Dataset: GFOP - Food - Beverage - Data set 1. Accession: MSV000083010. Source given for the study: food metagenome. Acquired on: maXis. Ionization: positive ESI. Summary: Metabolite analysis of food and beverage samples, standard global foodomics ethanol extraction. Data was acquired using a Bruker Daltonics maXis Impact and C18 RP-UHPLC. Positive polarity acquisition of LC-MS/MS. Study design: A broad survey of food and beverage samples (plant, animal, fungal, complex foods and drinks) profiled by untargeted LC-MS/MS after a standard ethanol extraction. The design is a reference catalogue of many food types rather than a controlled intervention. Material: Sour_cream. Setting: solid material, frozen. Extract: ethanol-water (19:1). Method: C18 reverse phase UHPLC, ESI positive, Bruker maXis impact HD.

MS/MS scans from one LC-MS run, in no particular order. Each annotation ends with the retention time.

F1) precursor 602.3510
84.0816 98 C5H10N+
129.1016 273 C6H13N2O+
183.1489 79 C10H19N2O+
200.1756 68 C10H22N3O+
216.0973 136
230.1140 116 C9H16N3O4+
244.0908 252
325.1866 99
342.2133 90
375.1885 127 C15H27N4O7+
443.2603 59 C19H35N6O6+ (loss of C7H13NO3)
471.2535 77
585.3323 61
602.3521 999 precursor
Interpretation: Likely formula C26H47N7O9 ([M+H]+, ion C26H48N7O9+). Class: Carboxylic acids and derivatives. Retention 74 s.
Possible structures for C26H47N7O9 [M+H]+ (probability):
  CC(C)CC(NC(=O)C(CCC(=O)O)NC(=O)C(CC(N)=O)NC(=O)C(NC(=O)C(N)CCCCN)C(C)C)C(=O)O (in silico): 0.09
  CCC(C)C(NC(=O)C(CCC(=O)O)NC(=O)C(CC(N)=O)NC(=O)C(NC(=O)C(N)CCCCN)C(C)C)C(=O)O (in silico): 0.04
  not listed: 0.87

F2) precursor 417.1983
70.0664 101
127.0868 51 C6H11N2O+
129.1030 43 C6H13N2O+
142.0852 110
185.0945 21
187.1073 451 C8H15N2O3+
188.1070 36
203.1022 999 C8H15N2O4+
204.1066 99
247.1110 35
304.1638 21
Interpretation: Likely formula C17H28N4O8 ([M+H]+, ion C17H29N4O8+). Class: Polypeptides. Retention 32 s.
Possible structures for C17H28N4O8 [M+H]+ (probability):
  CC(C)C(NC(=O)C(N)CC(=O)O)C(=O)N1CCCC1C(=O)NC(CO)C(=O)O (in silico): 0.16
  not listed: 0.84

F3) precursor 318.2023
72.0816 152 C4H10N+
86.0968 25
87.0549 40 C3H7N2O+
96.0830 20
102.0908 25
114.0917 115 C6H12NO+
159.1126 999 C7H15N2O2+ (loss of C7H13NO3)
160.1143 56
231.1678 44
Interpretation: Likely formula C14H27N3O5 ([M+H]+, ion C14H28N3O5+). Class: Carboxylic acids and derivatives. Retention 155 s.
Possible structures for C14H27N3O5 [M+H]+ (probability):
  Ser-Val-Leu, CC(C)CC(NC(=O)C(NC(=O)C(N)CO)C(C)C)C(=O)O: 0.15
  Ser-Val-Ile, CCC(C)C(NC(=O)C(NC(=O)C(N)CO)C(C)C)C(=O)O: 0.12
  not listed: 0.73

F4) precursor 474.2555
84.0455 33
86.0971 189 C5H12N+
102.0567 104
133.0607 331 C4H9N2O3+
138.0905 50
156.1029 59 C8H14NO2+
183.1127 214 C9H15N2O2+
185.1632 88
201.1235 999 C9H17N2O3+
202.1264 159
211.1088 74 C10H15N2O3+
229.1186 441 C10H17N2O4+
230.1212 92
246.1441 273
Interpretation: Composition C20H36N5O8+; not identified further. Retention 58 s.

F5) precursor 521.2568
105.0664 205 C3H9N2O2+
173.1281 941 C8H17N2O2+
174.1311 108
181.0604 100 C8H9N2O3+
199.0716 136 C8H11N2O4+
201.1236 471 C9H17N2O3+
216.0976 999 C8H14N3O4+
217.0814 296 C8H13N2O5+
234.1078 156
257.0775 135
286.1038 134 C11H16N3O6+
303.1291 142 C10H23O10+
304.1139 236 C11H18N3O7+
321.1403 191 C11H21N4O7+
Interpretation: Likely formula C20H36N6O10 ([M+H]+, ion C20H37N6O10+). Class: Polypeptides. Retention 27 s.

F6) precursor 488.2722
129.0658 300 C5H9N2O2+
130.0502 289 C5H8NO3+
167.0799 428
195.0772 442 C9H11N2O3+
201.1242 466 C9H17N2O3+
212.1033 999 C9H14N3O3+
213.0880 453 C9H13N2O4+
230.1130 763 C9H16N3O4+
240.0979 960 C10H14N3O4+
241.0841 407 C13H11N3O2+•
258.1077 911
339.1681 312
357.1787 274
470.2596 311
Interpretation: Likely formula C21H37N5O8 ([M+H]+, ion C21H38N5O8+). Retention 185 s.
Possible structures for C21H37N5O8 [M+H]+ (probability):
  CC(C)CC(NC(=O)C(NC(=O)C(CCC(=O)O)NC(=O)C(N)CCC(N)=O)C(C)C)C(=O)O (in silico): 0.08
  CCC(C)C(NC(=O)C(NC(=O)C(CCC(=O)O)NC(=O)C(N)CCC(N)=O)C(C)C)C(=O)O (in silico): 0.05
  not listed: 0.87

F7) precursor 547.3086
101.0714 359 C4H9N2O+
120.0654 165 C4H10NO3+
173.1287 999 C8H17N2O2+
174.1307 90
182.1289 134 C9H16N3O+
183.1130 208 C9H15N2O2+
200.1391 407 C9H18N3O2+
201.1233 378 C9H17N2O3+
210.1231 114
228.1345 318 C10H18N3O3+
329.1813 964
330.1836 168
347.1926 153 C14H27N4O6+
428.2512 123 C19H34N5O6+ (loss of C4H9NO3)
Interpretation: Likely formula C23H42N6O9 ([M+H]+, ion C23H43N6O9+). Class: Carboxylic acids and derivatives. Retention 72 s.
Possible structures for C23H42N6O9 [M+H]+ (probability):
  CC(C)C(NC(=O)C(CCC(N)=O)NC(=O)C(NC(=O)C(N)C(C)O)C(C)C)C(=O)NC(C(=O)O)C(C)O (in silico): 0.18
  not listed: 0.82

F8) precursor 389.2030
84.0451 190 C4H6NO+
86.0970 279 C5H12N+
102.0552 205 C4H8NO2+
129.1028 74 C6H13N2O+
130.0498 999 C5H8NO3+
147.0764 778 C5H11N2O3+
170.1180 105 C9H16NO2+
173.1279 284 C8H17N2O2+
187.1449 118 C9H19N2O2+
197.1286 416 C10H17N2O2+ (loss of C6H12N2O5)
201.1233 91 C9H17N2O3+ (loss of C7H12N2O4)
215.1390 677 C10H19N2O3+ (loss of C6H10N2O4)
216.1417 107
260.1598 112
Interpretation: Likely formula C16H28N4O7 ([M+H]+, ion C16H29N4O7+). Class: Polypeptides. Retention 28 s.
Possible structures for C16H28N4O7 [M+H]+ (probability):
  Glu-Leu-Gln, CC(C)CC(NC(=O)C(N)CCC(=O)O)C(=O)NC(CCC(N)=O)C(=O)O: 0.15
  not listed: 0.85

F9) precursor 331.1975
84.0459 234
86.0976 588
90.0563 236
130.0635 147
131.1175 251 C6H15N2O+
132.0816 211 C9H10N+ (loss of C5H17N3O5)
155.0816 204 C7H11N2O2+ (loss of C7H16N2O3)
159.0915 302 C10H11N2+ (loss of C4H16N2O5)
170.0597 206 C11H8NO+ (loss of C3H19N3O4)
200.1024 897 C8H14N3O3+ (loss of C6H13NO2)
201.0868 999 C8H13N2O4+ (loss of C6H14N2O)
202.0889 139
218.1133 196 C8H16N3O4+ (loss of C6H11NO)
225.1237 139 C11H17N2O3+ (loss of C3H10N2O2)
Interpretation: Likely formula C14H26N4O5 ([M+H]+, ion C14H27N4O5+). Retention 39 s.
Possible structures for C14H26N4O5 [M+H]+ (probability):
  Leu-Gln-Ala, CC(C)CC(N)C(=O)NC(CCC(N)=O)C(=O)NC(C)C(=O)O: 0.06
  Ile-Gln-Ala, CCC(C)C(N)C(=O)NC(CCC(N)=O)C(=O)NC(C)C(=O)O: 0.05
  not listed: 0.89

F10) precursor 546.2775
86.0971 482 C5H12N+
141.0645 117
148.0604 283 C5H10NO4+
159.0757 451
185.1645 343 C10H21N2O+
187.0712 999 C7H11N2O4+
188.0736 153
213.1602 205 C11H21N2O2+
247.1295 660 C10H19N2O5+
248.1305 82
272.1589 214
300.1552 877 C13H22N3O5+
301.1572 193
399.2232 131
Interpretation: Likely formula C23H39N5O10 ([M+H]+, ion C23H40N5O10+). Retention 134 s.

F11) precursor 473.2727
86.0978 604
133.0594 376
136.0764 509 C8H10NO+
164.0797 151
171.0410 158
188.0678 457 C6H10N3O4+
199.1803 999 C11H23N2O+
200.1821 170
212.0655 173 C6H8N6O3+•
213.0505 521 C8H9N2O5+
227.1773 313
228.1337 190
230.0757 473 C6H10N6O4+•
247.1034 830 C8H15N4O5+
Interpretation: Likely formula C20H36N6O7 ([M+H]+, ion C20H37N6O7+). Class: Polypeptides. Retention 46 s.
Possible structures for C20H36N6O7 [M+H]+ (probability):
  CCC(C)C(NC(=O)C(N)CC(C)C)C(=O)NC(CC(N)=O)C(=O)NC(CC(N)=O)C(=O)O (in silico): 0.04
  CCC(C)C(N)C(=O)NC(C(=O)NC(CC(N)=O)C(=O)NC(CC(N)=O)C(=O)O)C(C)CC (in silico): 0.03
  CCC(C)C(N)C(=O)NC(CC(C)C)C(=O)NC(CC(N)=O)C(=O)NC(CC(N)=O)C(=O)O (in silico): 0.03
  not listed: 0.90

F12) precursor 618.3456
187.1440 210 C9H19N2O2+
198.0866 168 C6H10N6O2+•
215.1390 184 C10H19N2O3+
216.0971 202 C6H12N6O3+•
228.1337 723
311.1714 687
312.1708 142 C18H22N3O2+
329.1823 999
330.1847 177
400.2181 183
424.2538 190
477.9898 192
540.0049 487
558.0164 184
Interpretation: Likely formula C26H47N7O10 ([M+H]+, ion C26H48N7O10+). Retention 170 s.

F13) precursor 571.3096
70.0666 33
133.0606 51 C4H9N2O3+
197.1282 50 C10H17N2O2+
213.0867 100 C9H13N2O4+
215.1390 380 C10H19N2O3+
216.1424 49
225.1234 26
230.1136 999 C9H16N3O4+
231.1163 119
243.1338 232 C11H19N2O4+
244.1371 29
329.1823 66
342.2023 23
Interpretation: Likely formula C25H42N6O9 ([M+H]+, ion C25H43N6O9+). Class: Polypeptides. Retention 178 s.
Possible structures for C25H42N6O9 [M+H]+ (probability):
  CCC(C)C(NC(=O)C(N)CCC(=O)O)C(=O)NC(C(=O)N1CCCC1C(=O)NC(CC(N)=O)C(=O)O)C(C)C: 0.49
  not listed: 0.51

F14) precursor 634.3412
101.0717 76 C4H9N2O+
117.1033 96 C5H13N2O+
173.1284 178 C8H17N2O2+
183.1117 89
200.1400 186 C9H18N3O2+
201.1226 170
207.0973 146 C7H15N2O5+
211.1079 138 C10H15N2O3+
228.1342 999 C10H18N3O3+
229.1362 90
327.2023 236
329.1832 355 C14H25N4O5+
428.2483 195
634.3389 79 precursor
Interpretation: Likely formula C26H47N7O11 ([M+H]+, ion C26H48N7O11+). Class: Carboxylic acids and derivatives. Retention 63 s.
Possible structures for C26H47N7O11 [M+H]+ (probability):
  CC(C)C(N)C(=O)NC(CCC(N)=O)C(=O)NC(C(=O)NC(C(=O)NC(CO)C(=O)NC(C(=O)O)C(C)O)C(C)O)C(C)C (in silico): 0.17
  not listed: 0.83

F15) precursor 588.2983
187.1077 603 C8H15N2O3+
188.1100 71
202.0819 513 C7H12N3O4+
257.1240 80
259.1044 95 C9H15N4O5+
268.0917 98
275.1345 111
285.1191 999
286.1210 125
303.1299 673
304.1333 105
356.1932 64
384.1872 308
402.1972 122
Interpretation: Likely formula C24H41N7O10 ([M+H]+, ion C24H42N7O10+). Class: Carboxylic acids and derivatives. Retention 51 s.

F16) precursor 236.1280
91.0550 93 C7H7+ (loss of C6H11NO3)
103.0555 102
105.0711 46
107.0478 64
118.0637 160
119.0725 999 C8H9N+•
120.0810 218 C8H10N+ (loss of C5H8O3)
130.0670 54
132.0795 49
145.1012 45 C11H13+ (loss of C2H5NO3)
156.0796 49
172.1118 212 C12H14N+ (loss of CH2O2 + H2O)
190.1230 573 C12H16NO+ (loss of CH2O2)
191.1274 86
Interpretation: Likely formula C13H17NO3 ([M+H]+, ion C13H18NO3+). Class: Carboxylic acids and derivatives. Retention 64 s.
Possible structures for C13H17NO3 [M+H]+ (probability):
  CC(=O)C(C)NC(Cc1ccccc1)C(=O)O (in silico): 0.19
  not listed: 0.81

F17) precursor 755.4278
198.1227 99
226.1176 605 C8H14N6O2+•
355.1602 819 C14H27O10+
356.1640 153
426.2341 106
454.2281 496
455.2311 116
525.2654 218
568.2968 91
585.3226 999 C21H45N8O11+ (loss of C13H14)
586.3257 314
624.3335 269 C28H46N7O9+ (loss of C6H13NO2)
625.3364 92
755.4275 141 precursor
Interpretation: Likely formula C34H58N8O11 ([M+H]+, ion C34H59N8O11+). Retention 242 s.

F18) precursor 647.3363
183.0763 240 C8H11N2O3+
200.1030 999 C8H14N3O3+
230.1131 797 C9H16N3O4+
283.1401 298
301.1509 273
317.1457 253
329.1820 186
347.1932 242
429.2093 168
430.2285 201
448.2409 335 C18H34N5O8+ (loss of C8H13N3O3)
449.2073 470
516.2415 171 C20H34N7O9+ (loss of C6H13NO2)
647.3356 290 precursor
Interpretation: Likely formula C26H46N8O11 ([M+H]+, ion C26H47N8O11+). Class: Carboxylic acids and derivatives. Retention 75 s.
Possible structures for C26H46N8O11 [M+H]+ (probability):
  CC(C)CC(NC(=O)C(CO)NC(=O)C(CCC(N)=O)NC(=O)C(NC(=O)C(CCC(N)=O)NC(=O)C(C)N)C(C)O)C(=O)O (in silico): 0.19
  not listed: 0.81

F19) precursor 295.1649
91.0564 48
119.0486 163 C8H7O+ (loss of C7H16N2O3)
130.0633 97
136.0757 999 C8H10NO+ (loss of C7H13NO3)
156.1372 117
Interpretation: Likely formula C15H22N2O4 ([M+H]+, ion C15H23N2O4+). Retention 126 s.
Possible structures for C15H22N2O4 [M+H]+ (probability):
  H-Tyr-Leu-OH, CC(C)CC(NC(=O)C(N)Cc1ccc(O)cc1)C(=O)O: 0.23
  H-Tyr-Ile-OH, CCC(C)C(NC(=O)C(N)Cc1ccc(O)cc1)C(=O)O: 0.06
  H-Leu-Tyr-OH, CC(C)CC(N)C(=O)NC(Cc1ccc(O)cc1)C(=O)O: 0.03
  CC(C)CC(NC(=O)C(N)Cc1cccc(O)c1)C(=O)O (in silico): 0.03
  not listed: 0.65

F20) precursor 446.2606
72.0820 188
101.0704 139 C4H9N2O+
117.1017 489 C5H13N2O+
120.0668 120
182.1313 120
183.1127 280 C9H15N2O2+
194.0815 134 C10H12NO3+
200.1392 314 C9H18N3O2+
211.1075 381 C10H15N2O3+
228.1338 999 C10H18N3O3+
229.1396 154
230.1152 107
231.1179 109
329.1845 120
Interpretation: Likely formula C19H35N5O7 ([M+H]+, ion C19H36N5O7+). Retention 47 s.
Possible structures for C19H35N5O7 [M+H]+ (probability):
  CC(C)C(N)C(=O)NC(CCC(N)=O)C(=O)NC(C(=O)NC(C(=O)O)C(C)O)C(C)C (in silico): 0.19
  not listed: 0.81

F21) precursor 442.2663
70.0669 66
86.0971 81 C5H12N+
117.1037 34
133.0602 79 C4H9N2O3+
185.1645 109 C10H21N2O+
213.0866 160 C9H13N2O4+
214.0854 37
228.1336 83
230.1138 999 C9H16N3O4+
231.1169 122
280.1185 117 C14H18NO5+ (loss of C6H18N4O)
357.1436 54
405.1673 78
406.1680 26
Interpretation: Likely formula C20H35N5O6 ([M+H]+, ion C20H36N5O6+). Retention 51 s.
Possible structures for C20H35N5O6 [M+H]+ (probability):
  CCC(C)C(N)C(=O)NC(C(=O)N1CCCC1C(=O)NC(CC(N)=O)C(=O)O)C(C)C (in silico): 0.10
  CC(C)CC(N)C(=O)NC(C(=O)N1CCCC1C(=O)NC(CC(N)=O)C(=O)O)C(C)C (in silico): 0.07
  not listed: 0.83

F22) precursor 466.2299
86.0970 325 C5H12N+
119.0499 108 C8H7O+
133.0607 591 C4H9N2O3+
136.0757 999 C8H10NO+
137.0760 74
143.1175 290 C7H15N2O+
148.0734 109
193.0988 299
221.0907 653
222.0974 111 C8H16NO6+
229.1165 99
231.1275 48
246.1435 193
449.2044 67 C21H29N4O7+ (loss of NH3)
Interpretation: Likely formula C21H31N5O7 ([M+H]+, ion C21H32N5O7+). Class: Polypeptides. Retention 162 s.
